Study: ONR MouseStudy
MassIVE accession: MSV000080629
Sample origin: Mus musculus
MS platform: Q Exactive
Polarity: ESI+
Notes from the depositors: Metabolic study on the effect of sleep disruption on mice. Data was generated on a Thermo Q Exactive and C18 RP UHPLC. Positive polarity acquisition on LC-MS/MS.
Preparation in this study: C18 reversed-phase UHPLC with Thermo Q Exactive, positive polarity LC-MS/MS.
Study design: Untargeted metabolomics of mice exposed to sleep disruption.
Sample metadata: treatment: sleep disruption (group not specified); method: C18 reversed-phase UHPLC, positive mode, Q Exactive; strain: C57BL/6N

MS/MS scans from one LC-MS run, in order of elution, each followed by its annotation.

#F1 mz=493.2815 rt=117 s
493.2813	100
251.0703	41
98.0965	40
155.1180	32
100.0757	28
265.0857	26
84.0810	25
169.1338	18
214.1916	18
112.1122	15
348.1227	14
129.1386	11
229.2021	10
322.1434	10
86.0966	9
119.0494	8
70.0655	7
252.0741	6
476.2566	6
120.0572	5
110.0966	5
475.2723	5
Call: Likely formula C28H36N4O4 ([M+H]+, ion C28H37N4O4+). (p = 0.98).
Assigned peaks: 70.0655 C4H8N+; 84.0810 C5H10N+; 86.0966 C5H12N+; 98.0965 C6H12N+; 100.0757 C5H10NO+; 110.0966 C7H12N+; 112.1122 C7H14N+; 119.0494 C8H7O+; 120.0572 C8H8O+•; 129.1386 C7H17N2+; 155.1180 C8H15N2O+; 169.1338 C9H17N2O+; 214.1916 C11H24N3O+; 229.2021 C11H25N4O+; 251.0703 C16H11O3+; 265.0857 C17H13O3+; 322.1434 C20H20NO3+; 348.1227 C21H18NO4+; 475.2723 C28H35N4O3+; 476.2566 C28H34N3O4+; 493.2813 C28H37N4O4+ precursor
Chance of each structure for C28H36N4O4 [M+H]+: O=C1C2c3cc(ccc3OC2c2ccc(O)cc2)C2CC(O)=NCCCN1CCCCNCCCN2: 0.28; O=C1CC2NCCCNCCCCN(CCCN1)C(=O)C=Cc1ccc(O)c(c1)Oc1ccc2cc1: 0.17; O=C1CC2NCCCCNCCCN(CCCN1)C(=O)C1c3cc2ccc3OC1c1ccc(O)cc1: 0.05; O=C1CC2NCCCNCCCCN(CCCN1)C(=O)C1c3c(cccc32)OC1c1ccc(O)cc1: 0.04; none of these: 0.46

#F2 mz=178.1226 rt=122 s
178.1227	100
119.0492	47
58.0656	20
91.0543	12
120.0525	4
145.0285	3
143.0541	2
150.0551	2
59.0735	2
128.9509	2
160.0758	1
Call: The ion is C11H16NO+. Likely class: Benzene and substituted derivatives. (p = 1.00).
Assigned peaks: 58.0656 C3H8N+; 91.0543 C7H7+; 119.0492 C8H7O+; 178.1227 C11H16NO+ precursor
Chance of each structure for C11H16NO [M]+: (3-formylphenyl)methyl-trimethylazanium, C[N+](C)(C)Cc1cccc(C=O)c1: 0.34; (2-formylphenyl)methyl-trimethylazanium, C[N+](C)(C)Cc1ccccc1C=O: 0.27; trimethyl(phenacyl)azanium, C[N+](C)(C)CC(=O)c1ccccc1: 0.16; (4-formylphenyl)methyl-trimethylazanium, C[N+](C)(C)Cc1ccc(C=O)cc1: 0.04; none of these: 0.19

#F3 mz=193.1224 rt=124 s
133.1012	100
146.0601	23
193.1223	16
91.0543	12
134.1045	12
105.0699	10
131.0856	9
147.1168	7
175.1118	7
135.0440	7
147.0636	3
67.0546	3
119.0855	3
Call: The ion is C12H17O2+. (p = 1.00).
Assigned peaks: 91.0543 C7H7+; 105.0699 C8H9+; 131.0856 C10H11+; 133.1012 C10H13+; 135.0440 C8H7O2+; 147.1168 C11H15+; 175.1118 C12H15O+; 193.1223 C12H17O2+ precursor
Chance of each structure for C12H16O2 [M+H]+: CC(=O)OC1CC2CC1C1CC=CC21: 0.21; C=C(C)C1C=CC2(C)OC(=O)CC2C1: 0.06; none of these: 0.73

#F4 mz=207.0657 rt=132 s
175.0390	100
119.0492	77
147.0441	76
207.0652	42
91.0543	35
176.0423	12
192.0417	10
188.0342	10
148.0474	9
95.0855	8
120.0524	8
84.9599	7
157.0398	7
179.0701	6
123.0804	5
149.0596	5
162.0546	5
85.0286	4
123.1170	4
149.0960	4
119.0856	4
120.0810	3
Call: The ion is C11H11O4+. Likely class: Cinnamic acids and derivatives. (p = 1.00).
Assigned peaks: 85.0286 C4H5O2+; 91.0543 C7H7+; 119.0492 C8H7O+; 123.0804 C8H11O+; 147.0441 C9H7O2+; 149.0596 C9H9O2+; 175.0390 C10H7O3+; 179.0701 C10H11O3+; 192.0417 C10H8O4+•; 207.0652 C11H11O4+ precursor

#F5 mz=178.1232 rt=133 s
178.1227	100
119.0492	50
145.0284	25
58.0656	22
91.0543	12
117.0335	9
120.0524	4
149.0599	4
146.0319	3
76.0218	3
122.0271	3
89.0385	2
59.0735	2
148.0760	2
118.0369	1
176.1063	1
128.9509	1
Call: The ion is C11H16NO+. (p = 1.00).
Assigned peaks: 58.0656 C3H8N+; 89.0385 C7H5+; 91.0543 C7H7+; 119.0492 C8H7O+; 178.1227 C11H16NO+ precursor
Chance of each structure for C11H16NO [M]+: (2-formylphenyl)methyl-trimethylazanium, C[N+](C)(C)Cc1ccccc1C=O: 0.16; trimethyl(phenacyl)azanium, C[N+](C)(C)CC(=O)c1ccccc1: 0.09; (3-formylphenyl)methyl-trimethylazanium, C[N+](C)(C)Cc1cccc(C=O)c1: 0.06; none of these: 0.69

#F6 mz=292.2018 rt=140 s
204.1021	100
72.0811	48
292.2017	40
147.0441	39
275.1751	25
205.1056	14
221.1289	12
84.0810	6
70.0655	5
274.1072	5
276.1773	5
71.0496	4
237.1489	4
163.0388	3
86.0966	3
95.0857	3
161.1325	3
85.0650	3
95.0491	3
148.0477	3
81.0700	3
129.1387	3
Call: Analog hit: a known compound | NCCCCNCCCNC(=O)C=Cc1ccccc1 | [M+H]+ | delta +15.9949 | +O. 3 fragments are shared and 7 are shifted. Ion C16H26N3O2+, neutral C16H25N3O2. Reads as an extra oxygen (hydroxylated or oxidized form). The formula is firmer than the structure.
Assigned peaks: 72.0811 C4H10N+; 147.0441 C9H7O2+; 204.1021 C12H14NO2+; 221.1289 C12H17N2O2+; 275.1751 C16H23N2O2+; 292.2017 C16H26N3O2+ precursor

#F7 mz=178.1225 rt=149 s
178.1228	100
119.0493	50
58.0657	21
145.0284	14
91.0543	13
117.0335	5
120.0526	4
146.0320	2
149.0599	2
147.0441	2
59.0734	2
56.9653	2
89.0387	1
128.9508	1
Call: The ion is C11H16NO+. (p = 1.00).
Assigned peaks: 58.0657 C3H8N+; 91.0543 C7H7+; 119.0493 C8H7O+; 178.1228 C11H16NO+ precursor
Chance of each structure for C11H16NO [M]+: (2-formylphenyl)methyl-trimethylazanium, C[N+](C)(C)Cc1ccccc1C=O: 0.16; trimethyl(phenacyl)azanium, C[N+](C)(C)CC(=O)c1ccccc1: 0.09; (3-formylphenyl)methyl-trimethylazanium, C[N+](C)(C)Cc1cccc(C=O)c1: 0.06; none of these: 0.69

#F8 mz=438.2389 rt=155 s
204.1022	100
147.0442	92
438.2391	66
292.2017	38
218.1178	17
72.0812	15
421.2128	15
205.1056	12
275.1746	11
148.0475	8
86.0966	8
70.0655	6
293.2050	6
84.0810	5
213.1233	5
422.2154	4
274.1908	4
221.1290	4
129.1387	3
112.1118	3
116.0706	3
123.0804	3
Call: The ion is C25H32N3O4+. (p = 1.00).
Assigned peaks: 70.0655 C4H8N+; 72.0812 C4H10N+; 84.0810 C5H10N+; 86.0966 C5H12N+; 147.0442 C9H7O2+; 204.1022 C12H14NO2+; 213.1233 C10H17N2O3+; 218.1178 C13H16NO2+; 274.1908 C16H24N3O+; 275.1746 C16H23N2O2+; 292.2017 C16H26N3O2+; 421.2128 C25H29N2O4+; 438.2391 C25H32N3O4+ precursor

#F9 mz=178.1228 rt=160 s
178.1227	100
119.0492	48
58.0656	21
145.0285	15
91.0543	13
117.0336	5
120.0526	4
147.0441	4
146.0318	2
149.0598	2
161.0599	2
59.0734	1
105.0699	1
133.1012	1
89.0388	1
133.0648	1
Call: The ion is C11H16NO+. (p = 1.00).
Assigned peaks: 58.0656 C3H8N+; 91.0543 C7H7+; 119.0492 C8H7O+; 178.1227 C11H16NO+ precursor
Chance of each structure for C11H16NO [M]+: (2-formylphenyl)methyl-trimethylazanium, C[N+](C)(C)Cc1ccccc1C=O: 0.16; trimethyl(phenacyl)azanium, C[N+](C)(C)CC(=O)c1ccccc1: 0.09; (3-formylphenyl)methyl-trimethylazanium, C[N+](C)(C)Cc1cccc(C=O)c1: 0.06; none of these: 0.69

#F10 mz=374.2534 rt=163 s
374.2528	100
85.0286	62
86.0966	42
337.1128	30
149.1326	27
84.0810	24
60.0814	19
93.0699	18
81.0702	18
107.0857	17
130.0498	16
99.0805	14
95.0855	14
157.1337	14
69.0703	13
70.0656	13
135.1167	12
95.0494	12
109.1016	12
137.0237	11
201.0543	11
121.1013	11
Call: [M+H]+ of CAR 12:1;O2, C19H35NO6 (rule-based lipid annotation).
Assigned peaks: 60.0814 C3H10N+; 69.0703 C5H9+; 70.0656 C4H8N+; 81.0702 C6H9+; 84.0810 C5H10N+; 85.0286 C4H5O2+; 86.0966 C5H12N+; 93.0699 C7H9+; 95.0494 C6H7O+; 95.0855 C7H11+; 99.0805 C6H11O+; 107.0857 C8H11+; 109.1016 C8H13+; 121.1013 C9H13+; 130.0498 C5H8NO3+; 135.1167 C10H15+; 137.0237 C7H5O3+; 149.1326 C11H17+; 374.2528 C19H36NO6+ precursor

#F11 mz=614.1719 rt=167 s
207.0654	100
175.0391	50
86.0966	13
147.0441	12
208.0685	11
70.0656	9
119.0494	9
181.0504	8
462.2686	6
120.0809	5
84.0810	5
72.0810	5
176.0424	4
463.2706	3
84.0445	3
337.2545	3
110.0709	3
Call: The ion is C26H32NO16+. (p = 0.94).
Assigned peaks: 119.0494 C8H7O+; 147.0441 C9H7O2+; 175.0391 C10H7O3+; 181.0504 C9H9O4+; 207.0654 C11H11O4+

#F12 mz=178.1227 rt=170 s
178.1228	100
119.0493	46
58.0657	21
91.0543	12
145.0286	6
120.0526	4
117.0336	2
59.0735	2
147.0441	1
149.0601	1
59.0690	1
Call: The ion is C11H16NO+. Likely class: Benzene and substituted derivatives. (p = 1.00).
Assigned peaks: 58.0657 C3H8N+; 91.0543 C7H7+; 119.0493 C8H7O+; 178.1228 C11H16NO+ precursor
Chance of each structure for C11H16NO [M]+: (3-formylphenyl)methyl-trimethylazanium, C[N+](C)(C)Cc1cccc(C=O)c1: 0.34; (2-formylphenyl)methyl-trimethylazanium, C[N+](C)(C)Cc1ccccc1C=O: 0.27; trimethyl(phenacyl)azanium, C[N+](C)(C)CC(=O)c1ccccc1: 0.16; (4-formylphenyl)methyl-trimethylazanium, C[N+](C)(C)Cc1ccc(C=O)cc1: 0.04; none of these: 0.19

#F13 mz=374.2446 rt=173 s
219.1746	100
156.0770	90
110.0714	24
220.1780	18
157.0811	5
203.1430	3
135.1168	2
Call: Likely formula C21H31N3O3 ([M+H]+, ion C21H32N3O3+). Likely class: Carboxylic acids and derivatives. (p = 0.98).
Assigned peaks: 110.0714 C5H8N3+; 156.0770 C6H10N3O2+; 219.1746 C15H23O+
Chance of each structure for C21H31N3O3 [M+H]+: CC(C)(C)c1cc(CNC(Cc2cnc[nH]2)C(=O)O)cc(C(C)(C)C)c1O (in silico): 0.20; none of these: 0.80

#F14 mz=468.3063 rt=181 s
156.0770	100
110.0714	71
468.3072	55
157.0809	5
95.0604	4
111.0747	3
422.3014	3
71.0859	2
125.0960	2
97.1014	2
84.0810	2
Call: The ion is C24H42N3O6+. Likely class: Carboxylic acids and derivatives. (p = 1.00).
Assigned peaks: 95.0604 C5H7N2+; 110.0714 C5H8N3+; 156.0770 C6H10N3O2+; 468.3072 C24H42N3O6+ precursor

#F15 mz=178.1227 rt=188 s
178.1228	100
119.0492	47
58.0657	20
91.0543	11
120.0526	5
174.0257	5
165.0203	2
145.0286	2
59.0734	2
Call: The ion is C11H16NO+. Likely class: Benzene and substituted derivatives. (p = 1.00).
Assigned peaks: 58.0657 C3H8N+; 91.0543 C7H7+; 119.0492 C8H7O+; 178.1228 C11H16NO+ precursor
Chance of each structure for C11H16NO [M]+: (3-formylphenyl)methyl-trimethylazanium, C[N+](C)(C)Cc1cccc(C=O)c1: 0.34; (2-formylphenyl)methyl-trimethylazanium, C[N+](C)(C)Cc1ccccc1C=O: 0.27; trimethyl(phenacyl)azanium, C[N+](C)(C)CC(=O)c1ccccc1: 0.16; (4-formylphenyl)methyl-trimethylazanium, C[N+](C)(C)Cc1ccc(C=O)cc1: 0.04; none of these: 0.19

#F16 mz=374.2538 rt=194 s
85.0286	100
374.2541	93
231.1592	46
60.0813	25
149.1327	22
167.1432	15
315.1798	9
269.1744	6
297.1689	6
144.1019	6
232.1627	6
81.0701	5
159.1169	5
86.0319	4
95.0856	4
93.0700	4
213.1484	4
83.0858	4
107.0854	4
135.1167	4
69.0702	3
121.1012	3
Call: [M+H]+ of CAR 12:1;O2, C19H35NO6 (rule-based lipid annotation).
Assigned peaks: 60.0813 C3H10N+; 81.0701 C6H9+; 85.0286 C4H5O2+; 93.0700 C7H9+; 95.0856 C7H11+; 144.1019 C7H14NO2+; 149.1327 C11H17+; 159.1169 C12H15+; 167.1432 C11H19O+; 213.1484 C12H21O3+; 231.1592 C12H23O4+; 269.1744 C15H25O4+; 297.1689 C16H25O5+; 315.1798 C16H27O6+; 374.2541 C19H36NO6+ precursor

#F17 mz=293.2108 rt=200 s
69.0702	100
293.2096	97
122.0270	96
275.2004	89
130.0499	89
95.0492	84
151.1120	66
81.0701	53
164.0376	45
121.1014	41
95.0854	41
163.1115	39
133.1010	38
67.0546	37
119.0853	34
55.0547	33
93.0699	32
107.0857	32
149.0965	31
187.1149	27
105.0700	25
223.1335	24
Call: The ion is C18H29O3+. (p = 0.99).
Assigned peaks: 55.0547 C4H7+; 67.0546 C5H7+; 69.0702 C5H9+; 81.0701 C6H9+; 93.0699 C7H9+; 95.0492 C6H7O+; 95.0854 C7H11+; 105.0700 C8H9+; 107.0857 C8H11+; 119.0853 C9H11+; 121.1014 C9H13+; 133.1010 C10H13+; 149.0965 C10H13O+; 151.1120 C10H15O+; 163.1115 C11H15O+; 223.1335 C13H19O3+; 275.2004 C18H27O2+; 293.2096 C18H29O3+ precursor

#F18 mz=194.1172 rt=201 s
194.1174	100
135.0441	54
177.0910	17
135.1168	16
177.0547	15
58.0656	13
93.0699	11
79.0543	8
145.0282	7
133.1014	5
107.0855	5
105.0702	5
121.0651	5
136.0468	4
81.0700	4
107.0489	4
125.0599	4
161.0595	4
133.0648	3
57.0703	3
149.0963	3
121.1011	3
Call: The ion is C11H16NO2+. (p = 1.00).
Assigned peaks: 57.0703 C4H9+; 58.0656 C3H8N+; 79.0543 C6H7+; 81.0700 C6H9+; 93.0699 C7H9+; 105.0702 C8H9+; 107.0489 C7H7O+; 107.0855 C8H11+; 121.0651 C8H9O+; 121.1011 C9H13+; 125.0599 C7H9O2+; 133.0648 C9H9O+; 133.1014 C10H13+; 135.0441 C8H7O2+; 135.1168 C10H15+; 149.0963 C10H13O+; 177.0910 C11H13O2+; 194.1174 C11H16NO2+ precursor
Chance of each structure for C11H16NO2 [M]+: (4-carboxyphenyl)methyl-trimethylazanium, C[N+](C)(C)Cc1ccc(C(=O)O)cc1: 0.15; none of these: 0.85

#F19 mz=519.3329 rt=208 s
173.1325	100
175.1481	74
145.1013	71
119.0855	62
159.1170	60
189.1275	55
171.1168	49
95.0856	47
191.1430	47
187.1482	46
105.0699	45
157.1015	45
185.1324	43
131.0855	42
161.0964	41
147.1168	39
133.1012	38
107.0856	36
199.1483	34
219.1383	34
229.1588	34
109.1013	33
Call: Likely formula C30H46O7 ([M+H]+, ion C30H47O7+). (p = 0.91).
Assigned peaks: 95.0856 C7H11+; 105.0699 C8H9+; 107.0856 C8H11+; 109.1013 C8H13+; 119.0855 C9H11+; 131.0855 C10H11+; 133.1012 C10H13+; 145.1013 C11H13+; 147.1168 C11H15+; 157.1015 C12H13+; 159.1170 C12H15+; 161.0964 C11H13O+; 171.1168 C13H15+; 173.1325 C13H17+; 175.1481 C13H19+; 185.1324 C14H17+; 187.1482 C14H19+; 189.1275 C13H17O+; 191.1430 C13H19O+; 199.1483 C15H19+; 219.1383 C14H19O2+; 229.1588 C16H21O+

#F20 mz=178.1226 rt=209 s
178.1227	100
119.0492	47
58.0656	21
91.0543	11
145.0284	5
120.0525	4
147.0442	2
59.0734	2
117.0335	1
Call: The ion is C11H16NO+. Likely class: Benzene and substituted derivatives. (p = 1.00).
Assigned peaks: 58.0656 C3H8N+; 91.0543 C7H7+; 119.0492 C8H7O+; 178.1227 C11H16NO+ precursor
Chance of each structure for C11H16NO [M]+: (3-formylphenyl)methyl-trimethylazanium, C[N+](C)(C)Cc1cccc(C=O)c1: 0.34; (2-formylphenyl)methyl-trimethylazanium, C[N+](C)(C)Cc1ccccc1C=O: 0.27; trimethyl(phenacyl)azanium, C[N+](C)(C)CC(=O)c1ccccc1: 0.16; (4-formylphenyl)methyl-trimethylazanium, C[N+](C)(C)Cc1ccc(C=O)cc1: 0.04; none of these: 0.19

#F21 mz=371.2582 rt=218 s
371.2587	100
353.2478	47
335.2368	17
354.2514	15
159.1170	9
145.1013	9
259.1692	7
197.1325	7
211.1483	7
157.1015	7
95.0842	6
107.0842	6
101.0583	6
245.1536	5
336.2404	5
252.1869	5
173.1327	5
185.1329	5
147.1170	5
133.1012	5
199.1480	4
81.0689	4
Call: The ion is C24H35O3+. Likely class: Steroids and steroid derivatives. Possibly formed in the source. (p = 1.00).
Assigned peaks: 133.1012 C10H13+; 145.1013 C11H13+; 147.1170 C11H15+; 157.1015 C12H13+; 159.1170 C12H15+; 173.1327 C13H17+; 185.1329 C14H17+; 197.1325 C15H17+; 199.1480 C15H19+; 211.1483 C16H19+; 245.1536 C16H21O2+; 252.1869 C19H24+•; 259.1692 C17H23O2+; 335.2368 C24H31O+; 353.2478 C24H33O2+; 371.2587 C24H35O3+ precursor

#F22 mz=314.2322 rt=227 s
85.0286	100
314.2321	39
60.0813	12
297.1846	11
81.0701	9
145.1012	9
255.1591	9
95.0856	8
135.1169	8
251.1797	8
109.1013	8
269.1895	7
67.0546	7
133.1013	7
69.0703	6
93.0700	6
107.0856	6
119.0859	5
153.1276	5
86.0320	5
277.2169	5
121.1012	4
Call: Fragments are those of a acylcarnitine. Mass fits CAR 10:1, C17H31NO4, as [M+H]+.
Assigned peaks: 60.0813 C3H10N+; 67.0546 C5H7+; 69.0703 C5H9+; 81.0701 C6H9+; 85.0286 C4H5O2+; 93.0700 C7H9+; 95.0856 C7H11+; 107.0856 C8H11+; 109.1013 C8H13+; 119.0859 C9H11+; 121.1012 C9H13+; 133.1013 C10H13+; 135.1169 C10H15+; 145.1012 C11H13+; 153.1276 C10H17O+; 255.1591 C14H23O4+; 314.2321 C17H32NO4+ precursor

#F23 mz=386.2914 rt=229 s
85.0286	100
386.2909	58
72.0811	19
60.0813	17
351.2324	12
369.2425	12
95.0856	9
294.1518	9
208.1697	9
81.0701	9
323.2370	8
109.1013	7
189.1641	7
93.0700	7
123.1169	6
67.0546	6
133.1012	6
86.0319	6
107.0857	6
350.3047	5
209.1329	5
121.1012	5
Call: Fragments are those of a acylcarnitine. Mass fits CAR 14:1;O, C21H39NO5, as [M+H]+.
Assigned peaks: 60.0813 C3H10N+; 67.0546 C5H7+; 72.0811 C4H10N+; 81.0701 C6H9+; 85.0286 C4H5O2+; 93.0700 C7H9+; 95.0856 C7H11+; 107.0857 C8H11+; 109.1013 C8H13+; 121.1012 C9H13+; 123.1169 C9H15+; 133.1012 C10H13+; 189.1641 C14H21+; 208.1697 C13H22NO+; 209.1329 C16H17+; 386.2909 C21H40NO5+ precursor

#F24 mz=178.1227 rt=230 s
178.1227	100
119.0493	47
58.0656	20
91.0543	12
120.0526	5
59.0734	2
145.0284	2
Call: The ion is C11H16NO+. Likely class: Benzene and substituted derivatives. (p = 1.00).
Assigned peaks: 58.0656 C3H8N+; 91.0543 C7H7+; 119.0493 C8H7O+; 178.1227 C11H16NO+ precursor
Chance of each structure for C11H16NO [M]+: (3-formylphenyl)methyl-trimethylazanium, C[N+](C)(C)Cc1cccc(C=O)c1: 0.34; (2-formylphenyl)methyl-trimethylazanium, C[N+](C)(C)Cc1ccccc1C=O: 0.27; trimethyl(phenacyl)azanium, C[N+](C)(C)CC(=O)c1ccccc1: 0.16; (4-formylphenyl)methyl-trimethylazanium, C[N+](C)(C)Cc1ccc(C=O)cc1: 0.04; none of these: 0.19

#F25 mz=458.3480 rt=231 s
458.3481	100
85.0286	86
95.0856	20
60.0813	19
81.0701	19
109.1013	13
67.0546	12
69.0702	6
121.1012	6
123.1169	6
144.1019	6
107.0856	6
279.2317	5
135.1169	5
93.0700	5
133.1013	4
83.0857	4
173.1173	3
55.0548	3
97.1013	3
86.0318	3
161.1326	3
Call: CAR 18:1;O2, C25H47NO6, [M+H]+; acylcarnitine by its class-specific fragments.
Assigned peaks: 60.0813 C3H10N+; 67.0546 C5H7+; 69.0702 C5H9+; 81.0701 C6H9+; 83.0857 C6H11+; 85.0286 C4H5O2+; 93.0700 C7H9+; 95.0856 C7H11+; 107.0856 C8H11+; 109.1013 C8H13+; 121.1012 C9H13+; 123.1169 C9H15+; 133.1013 C10H13+; 135.1169 C10H15+; 144.1019 C7H14NO2+; 279.2317 C18H31O2+; 458.3481 C25H48NO6+ precursor
